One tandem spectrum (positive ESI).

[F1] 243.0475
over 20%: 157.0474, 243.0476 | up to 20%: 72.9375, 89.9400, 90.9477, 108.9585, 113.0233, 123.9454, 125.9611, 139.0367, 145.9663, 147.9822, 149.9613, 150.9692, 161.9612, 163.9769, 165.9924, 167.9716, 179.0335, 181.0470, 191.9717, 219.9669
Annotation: Likely formula C8H12O7 ([M+Na]+, ion C8H12NaO7+). Eluted at 168 s.
Peaks: 113.0233 C5H5O3+; 139.0367 C5H8NaO3+; 157.0474 C5H10NaO4+ (loss of C3H2O3); 181.0470 C7H10NaO4+ (loss of CH2O3); 243.0476 precursor

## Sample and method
Species: Solanum lycopersicum
Acquired on: Q Exactive
Run details: method: Scherzo column, positive ESI, Q Exactive; extract: methanol-water (1:1); material: Stem
Data set: Tomato Endophyte Positive Mode
Repository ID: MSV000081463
